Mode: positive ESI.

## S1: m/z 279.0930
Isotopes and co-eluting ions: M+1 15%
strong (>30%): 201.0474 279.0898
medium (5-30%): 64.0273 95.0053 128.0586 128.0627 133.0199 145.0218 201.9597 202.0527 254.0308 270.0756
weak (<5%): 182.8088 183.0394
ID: Triphenylphosphine oxide, O=P(c1ccccc1)(c1ccccc1)c1ccccc1; C18H15OP, [M+H]+. No standard was run. Likely class: Benzene and substituted derivatives. Retention time: 3.6 min. Energy setting: 15.
Fragment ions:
m/z 201.0474 C12H10OP+ (piece *P(=O)(c1ccccc1)c1ccccc1)
m/z 279.0898 precursor
Ranked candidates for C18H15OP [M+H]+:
Triphenylphosphine oxide, O=P(c1ccccc1)(c1ccccc1)c1ccccc1 1.00
not listed 0.00

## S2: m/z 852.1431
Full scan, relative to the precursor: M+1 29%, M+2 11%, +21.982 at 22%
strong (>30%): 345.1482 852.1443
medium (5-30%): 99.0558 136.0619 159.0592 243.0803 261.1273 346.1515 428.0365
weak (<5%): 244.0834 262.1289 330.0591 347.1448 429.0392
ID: Acetoacetyl-CoA, C25H40N7O18P3S, [M+H]+, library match (level 2). SMILES CC(=O)CC(=O)SCCNC(=O)CCNC(=O)C(O)C(C)(C)COP(=O)(O)OP(=O)(O)OCC1OC(n2cnc3c(N)ncnc32)C(O)C1OP(=O)(O)O A positional isomer or stereoisomer could give the same spectrum. Compound class: Fatty Acyls. Retention time: 4.4 min. Energy setting: 15.
Fragment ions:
m/z 99.0558 C4H7N2O+
m/z 159.0592 C6H11N2OS+
m/z 852.1443 precursor

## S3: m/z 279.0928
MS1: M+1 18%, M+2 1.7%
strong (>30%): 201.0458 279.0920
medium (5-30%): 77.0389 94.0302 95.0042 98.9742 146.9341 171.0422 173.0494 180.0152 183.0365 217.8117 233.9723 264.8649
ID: Triphenylphosphine oxide, O=P(c1ccccc1)(c1ccccc1)c1ccccc1; C18H15OP, [M+H]+. No standard was run. Likely class: Benzene and substituted derivatives. Retention time: 7.7 min. Energy setting: 15.
Fragment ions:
m/z 201.0458 C12H10OP+ (piece *P(=O)(c1ccccc1)c1ccccc1)
m/z 279.0920 precursor
Ranked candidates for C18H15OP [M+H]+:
Triphenylphosphine oxide, O=P(c1ccccc1)(c1ccccc1)c1ccccc1 0.96
not listed 0.04

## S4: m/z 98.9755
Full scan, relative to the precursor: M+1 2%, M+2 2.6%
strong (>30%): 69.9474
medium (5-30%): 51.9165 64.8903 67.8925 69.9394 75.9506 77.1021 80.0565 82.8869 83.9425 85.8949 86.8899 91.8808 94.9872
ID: Unknown. Retention time: 8.0 min. Energy setting: 15.

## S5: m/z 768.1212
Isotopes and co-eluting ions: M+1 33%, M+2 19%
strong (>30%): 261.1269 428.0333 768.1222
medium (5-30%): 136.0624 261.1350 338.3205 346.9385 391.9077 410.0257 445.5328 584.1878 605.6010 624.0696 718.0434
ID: [M+H]+ of C21H36N7O16P3S: Coenzyme a, CC(C)(COP(=O)(O)OP(=O)(O)OCC1OC(n2cnc3c(N)ncnc32)C(O)C1OP(=O)(O)O)C(O)C(=O)NCCC(=O)NCCS, or an isomer much like it. Likely class: Purine nucleotides. Retention time: 9.6 min. Energy setting: 15.
Ranked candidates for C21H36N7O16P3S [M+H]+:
Coenzyme a, CC(C)(COP(=O)(O)OP(=O)(O)OCC1OC(n2cnc3c(N)ncnc32)C(O)C1OP(=O)(O)O)C(O)C(=O)NCCC(=O)NCCS 0.32
CC(C)(COP(=O)(O)OP(=O)(O)OCC1OC(n2cnc3c(N)ncnc32)C(OP(=O)(O)O)C1O)C(O)C(=O)NCCC(=O)NCCS 0.25
CC(C)(CC(O)C(=O)NCCC(=O)NCCS)OP(=O)(O)OP(=O)(O)OCC1OC(n2cnc3c(N)ncnc32)C(O)C1OP(=O)(O)O 0.16
CC(C)(COP(=O)(OCC1OC(n2cnc3c(N)ncnc32)C(O)C1OP(=O)(O)O)OP(=O)(O)O)C(O)C(=O)NCCC(=O)NCCS 0.08
not listed 0.19

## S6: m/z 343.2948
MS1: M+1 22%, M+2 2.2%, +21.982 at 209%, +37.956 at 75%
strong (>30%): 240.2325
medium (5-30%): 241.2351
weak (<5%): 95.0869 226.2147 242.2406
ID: Composition C19H39N2O3+; not identified further. Likely class: Carboxylic acids and derivatives. Retention time: 9.8 min. Energy setting: 15.
Fragment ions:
m/z 240.2325 C15H30NO+

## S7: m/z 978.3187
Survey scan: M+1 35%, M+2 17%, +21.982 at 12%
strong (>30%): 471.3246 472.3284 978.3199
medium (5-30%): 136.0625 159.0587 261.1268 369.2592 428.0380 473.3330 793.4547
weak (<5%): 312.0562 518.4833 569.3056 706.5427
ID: C35H62N7O17P3S, [M+H]+: myristoylCoA or an isomer (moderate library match). CCCCCCCCCCCCCC(=O)SCCNC(=O)CCNC(=O)C(O)C(C)(C)COP(=O)(O)OP(=O)(O)OCC1OC(n2cnc3c(N)ncnc32)C(O)C1OP(=O)(O)O The spectrum does not place double bonds or branches. Compound class: Fatty Acyls. Retention time: 10.3 min. Energy setting: 15.
Fragment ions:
m/z 159.0587 C6H11N2OS+
m/z 978.3199 precursor

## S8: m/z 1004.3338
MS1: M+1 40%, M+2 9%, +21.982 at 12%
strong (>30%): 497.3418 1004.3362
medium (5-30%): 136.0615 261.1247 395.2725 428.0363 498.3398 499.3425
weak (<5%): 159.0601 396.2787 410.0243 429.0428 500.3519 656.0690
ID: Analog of myristoylCoA (CCCCCCCCCCCCCC(=O)SCCNC(=O)CCNC(=O)C(O)C(C)(C)COP(=O)(O)OP(=O)(O)OCC1OC(n2cnc3c(N)ncnc32)C(O)C1OP(=O)(O)O); mass difference +26.0157, +C2H2. Ion C37H65N7O17P3S+, neutral C37H64N7O17P3S. Suggests C2H2 more (two carbons and a double bond). The scaffold is a hypothesis. Retention time: 10.5 min. Energy setting: 15.

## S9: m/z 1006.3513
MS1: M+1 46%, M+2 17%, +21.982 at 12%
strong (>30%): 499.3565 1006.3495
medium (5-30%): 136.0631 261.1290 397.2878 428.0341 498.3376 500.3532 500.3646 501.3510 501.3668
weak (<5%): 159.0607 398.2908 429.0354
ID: [M+H]+ of C37H66N7O17P3S: Palmityl-CoA, CCCCCCCCCCCCCCCC(=O)SCCNC(=O)CCNC(=O)C(O)C(C)(C)COP(=O)(O)OP(=O)(O)OCC1OC(n2cnc3c(N)ncnc32)C(O)C1OP(=O)(O)O, or an isomer much like it. Likely class: Fatty Acyls. Retention time: 11.2 min. Energy setting: 15.
Ranked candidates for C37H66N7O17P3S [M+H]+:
Palmityl-CoA, CCCCCCCCCCCCCCCC(=O)SCCNC(=O)CCNC(=O)C(O)C(C)(C)COP(=O)(O)OP(=O)(O)OCC1OC(n2cnc3c(N)ncnc32)C(O)C1OP(=O)(O)O 0.23
methylpentadecanoyl-CoA, CCCCCCCCCCCCCC(C)C(=O)SCCNC(=O)CCNC(=O)C(O)C(C)(C)COP(=O)(O)OP(=O)(O)OCC1OC(n2cnc3c(N)ncnc32)C(O)C1OP(=O)(O)O 0.07
CCCCCCCCCC(C)CCCCC(=O)SCCNC(=O)CCNC(=O)C(O)C(C)(C)COP(=O)(O)OP(=O)(O)OCC1OC(n2cnc3c(N)ncnc32)C(O)C1OP(=O)(O)O 0.04
CCCC(C)CCCCCCCCCCC(=O)SCCNC(=O)CCNC(=O)C(O)C(C)(C)COP(=O)(O)OP(=O)(O)OCC1OC(n2cnc3c(N)ncnc32)C(O)C1OP(=O)(O)O 0.03
not listed 0.63

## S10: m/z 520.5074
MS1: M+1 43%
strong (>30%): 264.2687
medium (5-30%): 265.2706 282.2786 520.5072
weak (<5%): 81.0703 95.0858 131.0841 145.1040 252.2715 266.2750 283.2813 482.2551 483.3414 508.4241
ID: [M+H-H2O]+ of Cer 18:1;O2/16:0, C34H67NO3 (rule-based lipid annotation). Double-bond positions are not determined. Retention time: 13.5 min. Energy setting: 15.
Fragment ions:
m/z 264.2687 C18H34N+
m/z 282.2786 C18H36NO+
m/z 520.5072 precursor

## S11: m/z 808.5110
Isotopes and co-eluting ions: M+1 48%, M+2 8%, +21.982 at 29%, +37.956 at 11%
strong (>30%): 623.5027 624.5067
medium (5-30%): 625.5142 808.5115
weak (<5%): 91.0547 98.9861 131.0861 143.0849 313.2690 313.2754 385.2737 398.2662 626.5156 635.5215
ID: Lipid: PS 38:6 (C44H74NO10P, [M+H]+). Retention time: 14.2 min. Energy setting: 15.

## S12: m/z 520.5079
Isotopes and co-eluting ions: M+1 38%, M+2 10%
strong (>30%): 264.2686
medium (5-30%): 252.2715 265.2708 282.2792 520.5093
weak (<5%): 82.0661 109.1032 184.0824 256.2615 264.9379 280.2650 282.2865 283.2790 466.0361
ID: Lipid: Cer 18:1;O2/16:0 (C34H67NO3, [M+H-H2O]+). Double-bond positions are not determined. Retention time: 14.3 min. Energy setting: 15.
Fragment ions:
m/z 264.2686 C18H34N+
m/z 282.2792 C18H36NO+
m/z 520.5093 precursor

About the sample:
MS platform: Waters SYNAPT G2-S
